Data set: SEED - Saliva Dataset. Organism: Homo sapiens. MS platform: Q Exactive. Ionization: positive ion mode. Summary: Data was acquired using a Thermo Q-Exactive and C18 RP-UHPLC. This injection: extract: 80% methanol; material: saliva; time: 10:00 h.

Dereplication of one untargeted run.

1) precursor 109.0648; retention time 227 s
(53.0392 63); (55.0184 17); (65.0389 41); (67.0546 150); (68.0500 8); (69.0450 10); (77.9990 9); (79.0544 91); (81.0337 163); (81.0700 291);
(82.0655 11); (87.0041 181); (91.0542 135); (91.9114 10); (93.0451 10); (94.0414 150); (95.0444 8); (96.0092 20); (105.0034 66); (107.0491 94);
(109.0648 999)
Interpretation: Likely formula C7H8O ([M+H]+, ion C7H9O+). (p = 0.97).
Peaks: 109.0648 C7H9O+ precursor; 94.0414 C6H6O+•; 91.0542 C7H7+ loss of H2O; 81.0700 C6H9+ loss of CO; 81.0337 C5H5O+ loss of C2H4; 79.0544 C6H7+ loss of CH2O; 67.0546 C5H7+ loss of C2H2O; 65.0389 C5H5+ loss of C2H4O; 55.0184 C3H3O+ loss of C4H6; 53.0392 C4H5+ loss of C3H4O
Candidates for C7H8O [M+H]+, with the chance of each: p-cresol, Cc1ccc(O)cc1, p=19%; O-Cresol, Cc1ccccc1O, p=10%; Cc1cccc(O)c1, p=5%; Benzyl alcohol, OCc1ccccc1, p=4%; none of these, p=62%

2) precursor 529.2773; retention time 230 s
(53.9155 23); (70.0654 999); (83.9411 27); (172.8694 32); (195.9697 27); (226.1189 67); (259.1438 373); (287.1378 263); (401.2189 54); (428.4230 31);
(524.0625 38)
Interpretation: Unknown.

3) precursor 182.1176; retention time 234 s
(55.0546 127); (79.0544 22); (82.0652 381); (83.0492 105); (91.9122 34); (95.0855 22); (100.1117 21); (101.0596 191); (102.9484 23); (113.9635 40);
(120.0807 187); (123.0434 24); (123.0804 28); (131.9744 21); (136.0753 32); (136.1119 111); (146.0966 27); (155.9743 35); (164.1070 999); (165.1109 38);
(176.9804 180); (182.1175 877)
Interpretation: Likely formula C10H15NO2 ([M+H]+, ion C10H16NO2+). (p = 0.99).
Peaks: 182.1175 C10H16NO2+ precursor; 164.1070 C10H14NO+ loss of H2O; 136.1119 C9H14N+ loss of CH2O2; 120.0807 C8H10N+ loss of C2H6O2; 101.0596 C5H9O2+ loss of C5H7N; 83.0492 C5H7O+ loss of C5H9NO; 82.0652 C5H8N+; 55.0546 C4H7+
Candidates for C10H15NO2 [M+H]+, with the chance of each: Cc1cccn1CCCCC(=O)O (in silico), p=6%; 5-(3-methyl-1H-pyrrol-2-yl)pentanoic acid, Cc1cc[nH]c1CCCCC(=O)O, p=5%; 5-(3-methylpyrrol-1-yl)pentanoic acid, Cc1ccn(CCCCC(=O)O)c1, p=5%; none of these, p=84%

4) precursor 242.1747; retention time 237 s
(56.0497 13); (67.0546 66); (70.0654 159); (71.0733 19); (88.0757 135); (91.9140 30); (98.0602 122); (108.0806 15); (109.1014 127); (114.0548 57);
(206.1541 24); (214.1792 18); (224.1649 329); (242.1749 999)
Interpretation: The ion is C13H24NO3+. (p = 1.00).
Peaks: 242.1749 C13H24NO3+ precursor; 224.1649 C13H22NO2+ loss of H2O; 214.1792 C12H24NO2+ loss of CO; 206.1541 C13H20NO+ loss of 2 H2O; 114.0548 C5H8NO2+; 109.1014 C8H13+; 108.0806 C7H10N+; 98.0602 C5H8NO+; 88.0757 C4H10NO+; 70.0654 C4H8N+; 67.0546 C5H7+

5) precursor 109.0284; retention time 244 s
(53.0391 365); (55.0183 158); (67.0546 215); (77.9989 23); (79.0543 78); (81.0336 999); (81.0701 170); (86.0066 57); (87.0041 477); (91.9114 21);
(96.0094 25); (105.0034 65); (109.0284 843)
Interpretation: The ion is C6H5O2+. (p = 1.00).
Peaks: 109.0284 C6H5O2+ precursor; 81.0336 C5H5O+ loss of CO; 55.0183 C3H3O+ loss of C3H2O; 53.0391 C4H5+ loss of C2O2
Candidates, with the chance of each: 1,4-benzoquinone, O=C1C=CC(=O)C=C1 as [M+H]+, p=27%; 5-Hydroxymethyl-2-furancarboxaldehyde, O=Cc1ccc(CO)o1 as [M+H-H2O]+, p=10%; 1,2-Benzoquinone, O=C1C=CC=CC1=O as [M+H]+, p=6%; none of these, p=57%

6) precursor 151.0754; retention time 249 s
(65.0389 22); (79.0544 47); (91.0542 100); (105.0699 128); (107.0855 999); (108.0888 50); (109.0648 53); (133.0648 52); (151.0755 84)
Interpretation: The ion is C9H11O2+. (p = 1.00).
Peaks: 151.0755 C9H11O2+ precursor; 133.0648 C9H9O+ loss of H2O; 109.0648 C7H9O+ loss of C2H2O; 107.0855 C8H11+ loss of CO2; 105.0699 C8H9+ loss of CH2O2; 91.0542 C7H7+ loss of C2H4O2; 79.0544 C6H7+ loss of C3H4O2

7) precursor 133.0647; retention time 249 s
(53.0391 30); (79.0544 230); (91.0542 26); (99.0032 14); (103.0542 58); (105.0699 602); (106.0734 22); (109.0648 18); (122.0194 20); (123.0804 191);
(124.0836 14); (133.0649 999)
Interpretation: The ion is C9H9O+. (p = 1.00).
Peaks: 133.0649 C9H9O+ precursor; 105.0699 C8H9+ loss of CO; 103.0542 C8H7+ loss of CH2O; 91.0542 C7H7+ loss of C2H2O; 79.0544 C6H7+ loss of C3H2O; 53.0391 C4H5+ loss of C5H4O

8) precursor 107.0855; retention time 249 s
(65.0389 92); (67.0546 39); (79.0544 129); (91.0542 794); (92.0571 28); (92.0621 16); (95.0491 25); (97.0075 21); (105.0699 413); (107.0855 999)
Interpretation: The ion is C8H11+. (p = 1.00).
Peaks: 107.0855 C8H11+ precursor; 91.0542 C7H7+ loss of CH4; 79.0544 C6H7+ loss of C2H4; 67.0546 C5H7+ loss of C3H4; 65.0389 C5H5+ loss of C3H6

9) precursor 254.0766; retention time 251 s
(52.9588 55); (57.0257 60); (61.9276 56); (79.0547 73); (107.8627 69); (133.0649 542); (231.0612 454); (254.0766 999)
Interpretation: No annotation.

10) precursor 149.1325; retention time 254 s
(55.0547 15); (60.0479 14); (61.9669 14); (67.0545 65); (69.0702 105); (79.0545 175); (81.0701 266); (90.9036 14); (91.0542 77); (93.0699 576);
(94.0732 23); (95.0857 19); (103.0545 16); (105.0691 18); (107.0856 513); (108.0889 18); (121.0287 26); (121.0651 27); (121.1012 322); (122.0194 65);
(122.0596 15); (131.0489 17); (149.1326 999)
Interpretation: The ion is C11H17+. (p = 1.00).
Peaks: 149.1326 C11H17+ precursor; 121.1012 C9H13+ loss of C2H4; 107.0856 C8H11+ loss of C3H6; 93.0699 C7H9+ loss of C4H8; 91.0542 C7H7+ loss of C4H10; 81.0701 C6H9+ loss of C5H8; 79.0545 C6H7+ loss of C5H10; 69.0702 C5H9+ loss of C6H8; 67.0545 C5H7+ loss of C6H10

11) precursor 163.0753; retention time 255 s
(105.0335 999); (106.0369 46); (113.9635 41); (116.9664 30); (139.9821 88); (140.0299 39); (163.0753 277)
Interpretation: The ion is C10H11O2+. (p = 0.94).
Peaks: 163.0753 C10H11O2+ precursor; 105.0335 C7H5O+ loss of C3H6O
Candidates, with the chance of each: 3-hydroxypropyl benzoate, O=C(OCCCO)c1ccccc1 as [M+H-H2O]+, p=5%; Benzoylacetone, CC(=O)CC(=O)c1ccccc1 as [M+H]+, p=5%; Allyl benzoate, C=CCOC(=O)c1ccccc1 as [M+H]+, p=4%; none of these, p=86%

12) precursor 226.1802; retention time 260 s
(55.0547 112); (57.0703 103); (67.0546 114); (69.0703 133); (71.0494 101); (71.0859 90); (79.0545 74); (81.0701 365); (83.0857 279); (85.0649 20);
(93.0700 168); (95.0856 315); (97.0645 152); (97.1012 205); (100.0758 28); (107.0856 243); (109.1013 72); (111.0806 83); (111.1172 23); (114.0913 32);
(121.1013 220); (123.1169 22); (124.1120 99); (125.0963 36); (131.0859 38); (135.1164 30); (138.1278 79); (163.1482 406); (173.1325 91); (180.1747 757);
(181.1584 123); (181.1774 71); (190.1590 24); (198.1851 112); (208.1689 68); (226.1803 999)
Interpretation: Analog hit: FA 13:1;O2 | [M+H-H2O]+ | delta -0.9840 | +HN -O. That gives C13H24NO2+. Most simply O replaced by NH (such as acid to amide), position undetermined. Treat the relationship as a lead only.
Peaks: 226.1803 C13H24NO2+ precursor; 181.1584 C12H21O+ loss of CH3NO; 180.1747 C12H22N+ loss of CH2O2; 163.1482 C12H19+ loss of CH5NO2; 138.1278 C9H16N+ loss of C4H8O2; 135.1164 C10H15+ loss of C3H9NO2; 125.0963 C8H13O+; 124.1120 C8H14N+; 123.1169 C9H15+; 121.1013 C9H13+; 114.0913 C6H12NO+; 111.1172 C8H15+; 111.0806 C7H11O+; 109.1013 C8H13+; 107.0856 C8H11+; 100.0758 C5H10NO+; 97.1012 C7H13+; 97.0645 C6H9O+; 95.0856 C7H11+; 93.0700 C7H9+; 85.0649 C5H9O+; 83.0857 C6H11+; 81.0701 C6H9+; 79.0545 C6H7+; 71.0859 C5H11+; 71.0494 C4H7O+; 69.0703 C5H9+; 67.0546 C5H7+; 57.0703 C4H9+; 55.0547 C4H7+

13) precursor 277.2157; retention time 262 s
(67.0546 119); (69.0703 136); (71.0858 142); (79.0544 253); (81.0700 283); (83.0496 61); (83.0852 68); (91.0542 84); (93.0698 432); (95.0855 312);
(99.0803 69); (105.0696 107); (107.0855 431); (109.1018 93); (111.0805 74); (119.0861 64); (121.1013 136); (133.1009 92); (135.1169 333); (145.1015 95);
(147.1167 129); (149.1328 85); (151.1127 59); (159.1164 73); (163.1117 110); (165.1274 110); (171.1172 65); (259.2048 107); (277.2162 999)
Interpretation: The ion is C18H29O2+. (p = 1.00).
Peaks: 277.2162 C18H29O2+ precursor; 259.2048 C18H27O+ loss of H2O; 165.1274 C11H17O+; 163.1117 C11H15O+; 159.1164 C12H15+; 149.1328 C11H17+; 147.1167 C11H15+; 145.1015 C11H13+; 135.1169 C10H15+; 133.1009 C10H13+; 121.1013 C9H13+; 119.0861 C9H11+; 111.0805 C7H11O+; 109.1018 C8H13+; 107.0855 C8H11+; 105.0696 C8H9+; 99.0803 C6H11O+; 95.0855 C7H11+; 93.0698 C7H9+; 91.0542 C7H7+; 83.0852 C6H11+; 83.0496 C5H7O+; 81.0700 C6H9+; 79.0544 C6H7+; 71.0858 C5H11+; 69.0703 C5H9+; 67.0546 C5H7+

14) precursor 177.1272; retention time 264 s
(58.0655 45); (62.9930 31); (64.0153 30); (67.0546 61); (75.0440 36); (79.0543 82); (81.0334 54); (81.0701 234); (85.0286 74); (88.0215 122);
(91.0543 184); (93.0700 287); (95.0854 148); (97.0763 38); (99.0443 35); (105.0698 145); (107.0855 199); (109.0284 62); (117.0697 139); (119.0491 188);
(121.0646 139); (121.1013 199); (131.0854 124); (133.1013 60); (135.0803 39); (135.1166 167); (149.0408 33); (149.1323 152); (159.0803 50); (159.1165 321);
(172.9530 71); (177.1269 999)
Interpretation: The ion is C12H17O+. (p = 1.00).
Peaks: 177.1269 C12H17O+ precursor; 159.1165 C12H15+ loss of H2O; 149.1323 C11H17+ loss of CO; 135.1166 C10H15+ loss of C2H2O; 135.0803 C9H11O+ loss of C3H6; 133.1013 C10H13+ loss of C2H4O; 131.0854 C10H11+ loss of C2H6O; 121.1013 C9H13+ loss of C3H4O; 121.0646 C8H9O+ loss of C4H8; 119.0491 C8H7O+ loss of C4H10; 117.0697 C9H9+ loss of C3H8O; 107.0855 C8H11+ loss of C4H6O; 105.0698 C8H9+ loss of C4H8O; 95.0854 C7H11+ loss of C5H6O; 93.0700 C7H9+ loss of C5H8O; 91.0543 C7H7+ loss of C5H10O; 81.0701 C6H9+ loss of C6H8O; 81.0334 C5H5O+ loss of C7H12; 79.0543 C6H7+ loss of C6H10O; 67.0546 C5H7+

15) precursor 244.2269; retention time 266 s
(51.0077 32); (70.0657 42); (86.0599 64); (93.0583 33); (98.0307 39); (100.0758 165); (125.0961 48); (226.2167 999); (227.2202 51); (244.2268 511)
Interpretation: Likely formula C14H29NO2 ([M+H]+, ion C14H30NO2+). (p = 0.94).
Peaks: 244.2268 C14H30NO2+ precursor; 226.2167 C14H28NO+ loss of H2O; 125.0961 C8H13O+; 100.0758 C5H10NO+; 86.0599 C4H8NO+; 70.0657 C4H8N+

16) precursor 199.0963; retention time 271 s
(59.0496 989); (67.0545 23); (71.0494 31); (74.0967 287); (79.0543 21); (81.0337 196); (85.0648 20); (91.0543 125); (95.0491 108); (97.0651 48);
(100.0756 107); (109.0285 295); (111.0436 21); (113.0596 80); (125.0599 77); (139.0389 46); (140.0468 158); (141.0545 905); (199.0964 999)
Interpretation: The ion is C10H15O4+. (p = 0.99).
Peaks: 199.0964 C10H15O4+ precursor; 141.0545 C7H9O3+ loss of C3H6O; 140.0468 C7H8O3+•; 139.0389 C7H7O3+ loss of C3H8O; 125.0599 C7H9O2+ loss of C3H6O2; 113.0596 C6H9O2+ loss of C4H6O2; 109.0285 C6H5O2+ loss of C4H10O2; 97.0651 C6H9O+; 95.0491 C6H7O+; 91.0543 C7H7+; 81.0337 C5H5O+; 59.0496 C3H7O+

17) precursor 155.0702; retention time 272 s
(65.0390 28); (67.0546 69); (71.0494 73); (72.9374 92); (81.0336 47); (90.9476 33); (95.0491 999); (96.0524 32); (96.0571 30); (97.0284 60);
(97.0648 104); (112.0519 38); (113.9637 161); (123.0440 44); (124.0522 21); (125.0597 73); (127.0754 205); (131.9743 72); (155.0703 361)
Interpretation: The ion is C8H11O3+. (p = 1.00).
Peaks: 155.0703 C8H11O3+ precursor; 127.0754 C7H11O2+ loss of CO; 125.0597 C7H9O2+ loss of CH2O; 123.0440 C7H7O2+ loss of CH4O; 97.0648 C6H9O+ loss of C2H2O2; 97.0284 C5H5O2+ loss of C3H6O; 95.0491 C6H7O+ loss of C2H4O2; 81.0336 C5H5O+ loss of C3H6O2; 71.0494 C4H7O+ loss of C4H4O2; 67.0546 C5H7+ loss of C3H4O3

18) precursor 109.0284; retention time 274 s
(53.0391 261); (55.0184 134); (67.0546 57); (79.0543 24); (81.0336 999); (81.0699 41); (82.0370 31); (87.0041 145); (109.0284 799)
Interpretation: The ion is C6H5O2+. (p = 1.00).
Peaks: 109.0284 C6H5O2+ precursor; 81.0336 C5H5O+ loss of CO; 55.0184 C3H3O+ loss of C3H2O; 53.0391 C4H5+ loss of C2O2
Candidates, with the chance of each: 1,4-benzoquinone, O=C1C=CC(=O)C=C1 as [M+H]+, p=27%; 5-Hydroxymethyl-2-furancarboxaldehyde, O=Cc1ccc(CO)o1 as [M+H-H2O]+, p=10%; 1,2-Benzoquinone, O=C1C=CC=CC1=O as [M+H]+, p=6%; none of these, p=57%
